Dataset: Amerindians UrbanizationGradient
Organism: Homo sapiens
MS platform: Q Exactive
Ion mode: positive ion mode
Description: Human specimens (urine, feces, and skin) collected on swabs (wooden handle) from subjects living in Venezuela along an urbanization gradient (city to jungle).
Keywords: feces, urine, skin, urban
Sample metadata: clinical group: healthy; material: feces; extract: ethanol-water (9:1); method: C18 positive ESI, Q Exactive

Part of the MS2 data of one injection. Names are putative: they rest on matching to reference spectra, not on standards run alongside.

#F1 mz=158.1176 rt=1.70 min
50-100%: [158.118 [C8H16NO2+ precursor]]
10-50%: [97.065 [C6H9O+ (C2H7NO lost)] 69.070 [C5H9+ (C3H7NO2 lost)] 97.101 [C7H13+ (CH3NO2 lost)]]
0-10%: [55.055 [C4H7+] 140.107 [C8H14NO+ (H2O lost)] 70.065 [C4H8N+ (C4H8O2 lost)] 95.086 [C7H11+ (CH5NO2 lost)] 112.112 [C7H14N+ (CH2O2 lost)] 98.068 83.049 113.023 83.086 84.081]
ID: The ion is C8H16NO2+. Confidence 1.00.

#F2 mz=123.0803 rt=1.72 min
50-100%: [79.018 [C5H3O+ (C3H8 lost)] 88.023]
10-50%: [123.080 [C8H11O+ precursor] 56.965 95.086 [C7H11+ (CO lost)] 95.049 [C6H7O+ (C2H4 lost)] 67.055 [C5H7+ (C3H4O lost)] 81.070 [C6H9+ (C2H2O lost)] 79.054 [C6H7+ (C2H4O lost)] 70.013]
0-10%: [105.070 [C8H9+ (H2O lost)] 93.070 [C7H9+ (CH2O lost)] 55.055 97.029]
ID: Ion C8H11O+, likely [M+H]+ of C8H10O; structure open. Confidence 0.97.

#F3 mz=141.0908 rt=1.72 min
50-100%: [97.065 [C6H9O+ (C2H4O lost)] 95.086 [C7H11+ (CH2O2 lost)]]
10-50%: [81.070 [C6H9+ (C2H4O2 lost)] 113.096 [C7H13O+ (CO lost)] 123.080 [C8H11O+ (H2O lost)] 95.049 [C6H7O+ (C2H6O lost)] 69.070 [C5H9+ (C3H4O2 lost)] 85.029 [C4H5O2+ (C4H8 lost)] 67.055 [C5H7+ (C3H6O2 lost)] 57.034 [C3H5O+ (C5H8O lost)] 141.091 [C8H13O2+ precursor] 56.965 55.018 [C3H3O+ (C5H10O lost)]]
0-10%: [113.036]
ID: The ion is C8H13O2+. Confidence 1.00.

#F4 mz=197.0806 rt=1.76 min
50-100%: [151.039 [C8H7O3+ (C2H6O lost)]]
10-50%: [179.070 [C10H11O3+ (H2O lost)] 125.060 [C7H9O2+ (C3H4O2 lost)] 73.029 [C3H5O2+] 197.081 [C10H13O4+ precursor] 182.057 [C9H10O4+•]]
0-10%: [151.075 [C9H11O2+ (CH2O2 lost)] 137.096 179.105 156.102 137.060 95.049 133.101 109.065]
ID: The ion is C10H13O4+. Class: Organooxygen compounds. Confidence 1.00.

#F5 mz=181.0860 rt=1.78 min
50-100%: [163.075 [C10H11O2+ (H2O lost)] 181.086 [C10H13O3+ precursor] 135.080 [C9H11O+ (CH2O2 lost)] 95.049 [C6H7O+ (C4H6O2 lost)]]
10-50%: [99.044 [C5H7O2+ (C5H6O lost)] 123.080 [C8H11O+ (C2H2O2 lost)] 93.070 [C7H9+ (C3H4O3 lost)] 121.065 [C8H9O+ (C2H4O2 lost)] 164.070 121.101 136.076 107.086 [C8H11+ (C2H2O3 lost)] 72.082 111.080 [C7H11O+ (C3H2O2 lost)]]
ID: The ion is C10H13O3+. Confidence 1.00.

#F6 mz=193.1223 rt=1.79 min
50-100%: [135.080 [C9H11O+ (C3H6O lost)]]
10-50%: [133.101 146.060 93.070 [C7H9+] 179.034 59.050 [C3H7O+] 175.112 [C12H15O+ (H2O lost)] 105.070 [C8H9+ (C4H8O2 lost)] 107.086 [C8H11+ (C4H6O2 lost)] 193.122 [C12H17O2+ precursor] 150.128]
0-10%: [133.065 [C9H9O+ (C3H8O lost)] 123.080 [C8H11O+ (C4H6O lost)] 151.112 [C10H15O+ (C2H2O lost)]]
ID: The ion is C12H17O2+. Confidence 1.00.

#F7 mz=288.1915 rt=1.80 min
50-100%: [129.102 [C6H13N2O+] 143.118 [C7H15N2O+] 86.097 [C5H12N+]]
10-50%: [72.081 [C4H10N+] 157.097 [C7H13N2O2+] 132.102 [C6H14NO2+] 171.113 [C8H15N2O2+]]
0-10%: [118.086 [C5H12NO2+] 112.076 [C6H10NO+] 140.071 84.081 130.106 55.055 101.060]
ID: Ion C13H26N3O4+, likely [M+H]+ of C13H25N3O4; structure open. Class: Carboxylic acids and derivatives. Confidence 0.97.
Possible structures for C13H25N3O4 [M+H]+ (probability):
  0.32 Gly-Val-Leu, CC(C)CC(NC(=O)C(NC(=O)CN)C(C)C)C(=O)O
  0.07 Gly-Val-Ile, CCC(C)C(NC(=O)C(NC(=O)CN)C(C)C)C(=O)O
  0.61 other

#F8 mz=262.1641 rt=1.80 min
50-100%: [116.071 209.117 [C12H17O3+ (2 H2O + NH3 lost)] 120.081 245.138 [C12H21O5+ (NH3 lost)] 234.124 86.097 167.107 [C10H15O2+ (C2H9NO3 lost)]]
10-50%: [81.070 [C6H9+] 148.097 227.128 [C12H19O4+ (H2O + NH3 lost)] 197.117 [C11H17O3+ (CH7NO2 lost)] 191.107 [C12H15O2+ (H9NO3 lost)] 179.107 [C11H15O2+ (CH9NO3 lost)] 188.070]
ID: The ion is C12H24NO5+. Confidence 1.00.

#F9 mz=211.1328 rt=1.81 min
50-100%: [99.044 [C5H7O2+]]
10-50%: [95.049 [C6H7O+] 135.080 [C9H11O+ (C3H8O2 lost)] 169.122 [C10H17O2+ (C2H2O lost)] 109.065 [C7H9O+] 153.091 [C9H13O2+ (C3H6O lost)] 71.049 [C4H7O+] 151.112 [C10H15O+ (C2H4O2 lost)]]
0-10%: [133.101 93.070 [C7H9+] 175.112 [C12H15O+ (2 H2O lost)] 95.086 [C7H11+] 107.086 [C8H11+] 111.080 [C7H11O+]]
ID: The ion is C12H19O3+. Confidence 1.00.

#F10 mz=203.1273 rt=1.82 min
50-100%: [83.086 [C6H11+]]
10-50%: [203.127 [C10H19O4+ precursor] 55.055 [C4H7+] 111.080 [C7H11O+ (C3H8O3 lost)] 93.070 [C7H9+] 69.070 [C5H9+] 57.034 [C3H5O+] 123.080 [C8H11O+ (C2H8O3 lost)] 187.097 [C9H15O4+ (CH4 lost)] 151.076 [C9H11O2+ (CH8O2 lost)] 67.055 [C5H7+] 169.086 [C9H13O3+ (CH6O lost)]]
0-10%: [107.085 [C8H11+ (C2H8O4 lost)] 129.091 [C7H13O2+ (C3H6O2 lost)]]
ID: The ion is C10H19O4+. Confidence 1.00.

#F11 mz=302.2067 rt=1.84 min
50-100%: [86.097 [C5H12N+] 157.134 [C8H17N2O+] 143.118 [C7H15N2O+] 72.081 [C4H10N+]]
10-50%: [185.128 [C9H17N2O2+] 171.113 [C8H15N2O2+]]
0-10%: [132.102 [C6H14NO2+] 118.086 [C5H12NO2+] 231.170 [C11H23N2O3+ (C3H5NO lost)] 203.139 [C9H19N2O3+ (C5H9NO lost)] 285.123 152.071 84.081 70.065]
ID: Ion C14H28N3O4+, likely [M+H]+ of C14H27N3O4; structure open. Confidence 1.00.

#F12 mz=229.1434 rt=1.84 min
50-100%: [99.044 [C5H7O2+] 95.049 [C6H7O+]]
10-50%: [169.122 [C10H17O2+ (C2H4O2 lost)] 109.065 [C7H9O+] 153.091 [C9H13O2+ (C3H8O2 lost)] 135.080 [C9H11O+ (C3H10O3 lost)] 151.112 [C10H15O+ (C2H6O3 lost)] 71.049 [C4H7O+]]
0-10%: [133.101 93.070 [C7H9+] 211.133 [C12H19O3+ (H2O lost)] 193.122 [C12H17O2+ (2 H2O lost)] 170.116 175.112 [C12H15O+ (3 H2O lost)]]
ID: Ion C12H21O4+, likely [M+H]+ of C12H20O4; structure open. Confidence 0.96.

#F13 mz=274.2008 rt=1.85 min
50-100%: [86.097 [C5H12N+] 153.091]
10-50%: [72.081 [C4H10N+] 256.190 [C14H26NO3+ (H2O lost)] 183.113 211.133 [C12H19O3+ (C2H9NO lost)] 143.118 84.081 [C5H10N+] 95.049 [C6H7O+] 146.118 [C7H16NO2+] 99.044 [C5H7O2+] 198.149 [C11H20NO2+ (C3H8O2 lost)] 274.201 [C14H28NO4+ precursor] 228.159 [C12H22NO3+ (C2H6O lost)]]
ID: Ion formula probably C14H28NO4+. Confidence 0.53.

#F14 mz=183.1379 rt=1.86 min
50-100%: [97.065 [C6H9O+ (C5H10O lost)] 99.080 [C6H11O+ (C5H8O lost)]]
10-50%: [125.060 [C7H9O2+ (C4H10 lost)] 165.091 71.049 [C4H7O+] 93.070 [C7H9+ (C4H10O2 lost)] 123.080 [C8H11O+ (C3H8O lost)] 164.107 137.096 [C9H13O+ (C2H6O lost)] 95.086 [C7H11+ (C4H8O2 lost)] 81.070 [C6H9+] 73.065 [C4H9O+] 137.060 183.138 [C11H19O2+ precursor]]
ID: The ion is C11H19O2+. Confidence 1.00.

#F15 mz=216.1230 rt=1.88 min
50-100%: [181.086 [C10H13O3+ (H2O + NH3 lost)]]
10-50%: [199.096 [C10H15O4+ (NH3 lost)] 198.149 163.075 [C10H11O2+ (2 H2O + NH3 lost)] 95.049 [C6H7O+] 139.075 [C8H11O2+ (C2H7NO2 lost)] 135.080 [C9H11O+ (CH7NO3 lost)]]
0-10%: [99.044 [C5H7O2+] 111.081 [C7H11O+] 153.091 [C9H13O2+ (CH5NO2 lost)] 145.134 86.097 86.060 93.070 [C7H9+]]
ID: Ion C10H18NO4+, likely [M+NH4]+ of C10H14O4; structure open. Confidence 0.97.
Possible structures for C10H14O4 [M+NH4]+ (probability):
  0.15 1-(2-methyl-5-oxooxolan-2-yl)pentane-1,4-dione, CC(=O)CCC(=O)C1(C)CCC(=O)O1
  0.03 5-methyl-5-[(5-oxooxolan-2-yl)methyl]oxolan-2-one, CC1(CC2CCC(=O)O2)CCC(=O)O1
  0.82 other

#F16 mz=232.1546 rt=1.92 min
50-100%: [86.097 [C5H12N+] 168.138 [C10H18NO+ (CH2O2 + H2O lost)] 186.149 [C10H20NO2+ (CH2O2 lost)] 158.097]
10-50%: [188.070 214.086 159.100 146.060 117.070 [C9H9+] 168.081 130.065 [C9H8N+] 118.086 [C5H12NO2+]]
0-10%: [137.060 [C8H9O2+ (C3H13NO2 lost)] 87.100]
ID: The ion is C11H22NO4+. Class: Carboxylic acids and derivatives. Confidence 0.99.

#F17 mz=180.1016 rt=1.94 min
50-100%: [180.102 [C10H14NO2+ precursor] 80.050 [C5H6N+]]
10-50%: [101.060 [C5H9O2+ (C5H5N lost)] 133.101 55.055 [C4H7+] 163.075 [C10H11O2+ (NH3 lost)] 83.049 [C5H7O+ (C5H7NO lost)] 135.080 [C9H11O+ (CH3NO lost)] 119.086 [C9H11+ (CH3NO2 lost)] 56.965]
0-10%: [120.081 [C8H10N+ (C2H4O2 lost)] 150.092 [C9H12NO+ (CH2O lost)] 95.049 [C6H7O+ (C4H7NO lost)] 121.065 [C8H9O+ (C2H5NO lost)]]
ID: The ion is C10H14NO2+. Confidence 0.99.

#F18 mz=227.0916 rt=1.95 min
50-100%: [181.050 [C9H9O4+ (C2H6O lost)] 155.070 [C8H11O3+ (C3H4O2 lost)]]
10-50%: [140.047 [C7H8O3+•] 73.029 [C3H5O2+] 209.081 [C11H13O4+ (H2O lost)] 227.089 123.044 [C7H7O2+]]
0-10%: [123.080 [C8H11O+] 95.049 [C6H7O+] 107.085 [C8H11+] 93.070 [C7H9+] 167.070 [C9H11O3+ (C2H4O2 lost)] 86.097 167.107]
ID: Ion C11H15O5+, likely [M+H]+ of C11H14O5; structure open. Class: Organooxygen compounds. Confidence 0.98.
Possible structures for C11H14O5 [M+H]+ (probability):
  0.44 COc1cc(C(=O)CCO)cc(OC)c1O
  0.03 COc1cc(C(=O)CCO)cc(CO)c1O
  0.53 other

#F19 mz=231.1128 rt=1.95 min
50-100%: [158.097 [C11H12N+ (C2H3NO2 lost)] 86.097]
10-50%: [188.071 [C11H10NO2+ (C2H5N lost)] 214.086 [C13H12NO2+ (NH3 lost)] 168.081 [C12H10N+ (CH5NO2 lost)] 130.065 [C9H8N+] 118.086 168.138 231.113 [C13H15N2O2+ precursor] 186.149 146.060 [C9H8NO+ (C4H7NO lost)]]
0-10%: [144.081 [C10H10N+ (C3H5NO2 lost)] 154.065 [C11H8N+ (C2H7NO2 lost)] 74.024 [C2H4NO2+]]
ID: Tentative: Tetrahydroharman-3-carboxylic acid (C13H14N2O2, [M+H]+), CC1NC(C(=O)O)Cc2c1[nH]c1ccccc21, or a close isomer.

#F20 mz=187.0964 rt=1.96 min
50-100%: [123.080 [C8H11O+ (CH2O2 + H2O lost)]]
10-50%: [95.085 [C7H11+ (C2H4O4 lost)] 81.070 [C6H9+] 151.075 [C9H11O2+ (2 H2O lost)] 141.091 [C8H13O2+ (CH2O2 lost)] 79.054 [C6H7+] 105.070 [C8H9+ (CH6O4 lost)]]
0-10%: [169.086 [C9H13O3+ (H2O lost)] 187.096 [C9H15O4+ precursor] 138.091 124.084 86.096 67.055 168.102]
ID: The ion is C9H15O4+. Confidence 1.00.

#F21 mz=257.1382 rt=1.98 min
50-100%: [137.060 [C8H9O2+] 133.065 [C9H9O+]]
10-50%: [165.091 [C10H13O2+ (C3H8O3 lost)] 105.070 [C8H9+]]
0-10%: [57.034 [C3H5O+] 163.075 [C10H11O2+ (C3H10O3 lost)] 183.102 [C10H15O3+ (C3H6O2 lost)] 175.075 [C11H11O2+ (C2H10O3 lost)] 221.117 75.044 138.063 181.086 203.106 134.068]
ID: The ion is C13H21O5+. Class: Phenol ethers. Confidence 1.00.

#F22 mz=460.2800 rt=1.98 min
50-100%: [86.097 [C5H12N+] 147.076 [C5H11N2O3+] 173.129 [C8H17N2O2+] 201.123 [C9H17N2O3+]]
10-50%: [260.160 [C11H22N3O4+] 130.050 [C5H8NO3+]]
0-10%: [314.207 [C15H28N3O4+] 243.134 [C11H19N2O4+] 84.045 [C4H6NO+] 70.065 [C4H8N+] 72.081 [C4H10N+] 87.055 [C3H7N2O+] 84.081 [C5H10N+] 101.071 [C4H9N2O+]]
ID: Ion C20H38N5O7+, likely [M+H]+ of C20H37N5O7; structure open. Confidence 0.99.

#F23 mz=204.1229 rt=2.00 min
50-100%: [123.080 [C8H11O+ (CH7NO3 lost)] 187.096 [C9H15O4+ (NH3 lost)]]
10-50%: [141.091 [C8H13O2+ (CH5NO2 lost)] 169.086 [C9H13O3+ (H2O + NH3 lost)] 151.075 [C9H11O2+ (2 H2O + NH3 lost)] 95.086 [C7H11+] 81.070 [C6H9+]]
0-10%: [79.054 [C6H7+] 105.070 [C8H9+ (CH9NO4 lost)] 159.044 86.097 129.102 84.081 162.055]
ID: The ion is C9H18NO4+. Confidence 1.00.

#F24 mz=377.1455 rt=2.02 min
50-100%: [243.088 377.146 [C17H21N4O6+ precursor]]
10-50%: [69.034 [C4H5O+]]
0-10%: [99.044 [C5H7O2+] 57.034 [C3H5O+] 172.087 [C10H10N3+] 216.077 [C11H10N3O2+] 359.135 [C17H19N4O5+ (H2O lost)] 81.034 [C5H5O+] 244.092 71.049 [C4H7O+] 200.082 [C11H10N3O+] 75.044 [C3H7O2+] 86.097]
ID: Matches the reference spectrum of Riboflavin. Formula C17H20N4O6, ion [M+H]+, structure Cc1cc2nc3c(=O)[nH]c(=O)nc-3n(CC(O)C(O)C(O)CO)c2cc1C.

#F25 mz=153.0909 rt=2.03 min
50-100%: [93.070 [C7H9+ (C2H4O2 lost)] 95.049 [C6H7O+ (C3H6O lost)] 107.086 [C8H11+ (CH2O2 lost)] 79.054 [C6H7+ (C3H6O2 lost)] 111.080 [C7H11O+ (C2H2O lost)] 125.096 [C8H13O+ (CO lost)] 135.080 [C9H11O+ (H2O lost)]]
10-50%: [153.091 [C9H13O2+ precursor] 131.036 111.044 [C6H7O2+ (C3H6 lost)] 81.070 [C6H9+ (C3H4O2 lost)] 109.065 [C7H9O+ (C2H4O lost)] 124.084 91.054 [C7H7+ (C2H6O2 lost)]]
ID: The ion is C9H13O2+. Confidence 1.00.

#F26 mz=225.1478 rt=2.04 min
50-100%: [123.081 [C8H11O+] 149.096 [C10H13O+ (C3H8O2 lost)] 99.044 [C5H7O2+] 121.101 207.135 119.086 [C9H11+] 139.075 [C8H11O2+ (C5H10O lost)]]
10-50%: [107.086 [C8H11+] 95.049 [C6H7O+] 111.080 [C7H11O+] 161.133 [C12H17+ (CH2O2 + H2O lost)] 109.065 [C7H9O+] 165.128 [C11H17O+ (C2H4O2 lost)] 161.096 [C11H13O+ (C2H8O2 lost)]]
ID: The ion is C13H21O3+. Confidence 1.00.

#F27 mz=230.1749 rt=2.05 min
50-100%: [172.133 [C9H18NO2+ (C3H6O lost)]]
10-50%: [154.123 [C9H16NO+ (C3H8O2 lost)] 109.101 [C8H13+]]
0-10%: [153.091 [C9H13O2+ (C3H11NO lost)] 195.102 184.133 [C10H18NO2+ (C2H6O lost)] 230.175 [C12H24NO3+ precursor] 194.117 83.086 [C6H11+] 177.091 86.097 [C5H12N+] 56.050 [C3H6N+] 95.086 [C7H11+] 173.137]
ID: Ion C12H24NO3+, likely [M+H]+ of C12H23NO3; structure open. Confidence 0.95.

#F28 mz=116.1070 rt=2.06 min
50-100%: [116.107 [C6H14NO+ precursor]]
10-50%: [74.060 [C3H8NO+ (C3H6 lost)] 71.086 [C5H11+ (CH3NO lost)] 88.076 [C4H10NO+ (C2H4 lost)]]
0-10%: [69.070 [C5H9+ (CH5NO lost)] 99.080 [C6H11O+ (NH3 lost)] 57.070 [C4H9+ (C2H5NO lost)] 57.034 [C3H5O+ (C3H9N lost)] 86.060 [C4H8NO+ (C2H6 lost)] 71.050 [C4H7O+ (C2H7N lost)] 70.065 [C4H8N+ (C2H6O lost)] 56.965 73.065 98.097]
ID: The ion is C6H14NO+. Confidence 1.00.

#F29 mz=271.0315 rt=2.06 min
50-100%: [156.011 [C6H6NO2S+ from *S(=O)(=O)c1ccc(N)cc1]]
10-50%: [108.044 [C6H6NO+] 92.049 [C6H6N+ from *c1ccc(N)cc1]]
0-10%: [271.031 [C9H11N4O2S2+ precursor] 68.050 110.060 [C6H8NO+] 137.060 116.028 [C3H6N3S+] 157.015 126.091 65.039]
ID: sulfamethizole, C9H10N4O2S2, [M+H]+, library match (level 2). SMILES Cc1nnc(NS(=O)(=O)c2ccc(N)cc2)s1. Belongs to Benzenoids / Benzene and substituted derivatives.

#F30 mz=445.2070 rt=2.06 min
50-100%: [265.143 [C15H21O4+]]
10-50%: [193.086 [C11H13O3+] 247.133 [C15H19O3+] 111.044 [C6H7O2+] 86.097 175.075 [C11H11O2+]]
0-10%: [199.112 [C14H15O+] 187.112 [C13H15O+] 217.122 [C14H17O2+] 159.081 [C11H11O+] 159.117 [C12H15+] 147.080 [C10H11O+] 95.049 [C6H7O+] 211.112 [C15H15O+]]
ID: Level 2: C21H32O10 | [M+H]+ | CC(C=CC1(O)C2(C)COC1(C)CC(OC1OC(CO)C(O)C(O)C1O)C2)=CC(=O)O A positional isomer or stereoisomer could give the same spectrum. Compound class: Lipids and lipid-like molecules / Prenol lipids.

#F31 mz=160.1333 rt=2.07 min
50-100%: [62.060 [C2H8NO+ (C6H10O lost)]]
10-50%: [71.086 [C5H11+ (C3H7NO2 lost)] 99.080 [C6H11O+ (C2H7NO lost)] 143.107 [C8H15O2+ (NH3 lost)]]
0-10%: [142.123 [C8H16NO+ (H2O lost)] 160.133 [C8H18NO2+ precursor] 97.065 114.055 86.097 105.070 95.086 113.964 131.086 81.070]
ID: The ion is C8H18NO2+. Class: Organonitrogen compounds. Confidence 1.00.

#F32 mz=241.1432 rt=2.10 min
50-100%: [99.044 [C5H7O2+] 95.086 [C7H11+] 223.133 [C13H19O3+ (H2O lost)]]
10-50%: [223.168 123.080 [C8H11O+] 205.122 [C13H17O2+ (2 H2O lost)] 81.070 [C6H9+] 97.065 [C6H9O+] 111.080 [C7H11O+] 107.086 [C8H11+] 163.112 [C11H15O+ (C2H6O3 lost)] 71.049 [C4H7O+] 141.091 [C8H13O2+] 177.091 [C11H13O2+ (C2H8O2 lost)]]
ID: The ion is C13H21O4+. Confidence 0.99.
Possible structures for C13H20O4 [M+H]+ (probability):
  0.10 tridecane-2,5,8,11-tetrone, CCC(=O)CCC(=O)CCC(=O)CCC(C)=O
  0.06 tridecane-2,5,8,12-tetrone, CC(=O)CCCC(=O)CCC(=O)CCC(C)=O
  0.06 tridecane-2,5,9,12-tetrone, CC(=O)CCC(=O)CCCC(=O)CCC(C)=O
  0.78 other

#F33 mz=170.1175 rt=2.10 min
50-100%: [138.091 [C8H12NO+ (CH4O lost)] 170.118 [C9H16NO2+ precursor] 95.086 [C7H11+ (C2H5NO2 lost)] 110.060 [C6H8NO+ (C3H8O lost)]]
10-50%: [140.107 [C8H14NO+ (CH2O lost)] 110.096 [C7H12N+ (C2H4O2 lost)] 127.112 [C8H15O+ (HNCO lost)] 85.065 [C5H9O+ (C4H7NO lost)] 123.080 [C8H11O+ (CH5NO lost)] 93.070 [C7H9+ (C2H7NO2 lost)] 107.086 [C8H11+ (CH5NO2 lost)] 125.096 [C8H13O+ (CH3NO lost)] 67.055 [C5H7+] 97.065 [C6H9O+ (C3H7NO lost)]]
ID: The ion is C9H16NO2+. Confidence 1.00.
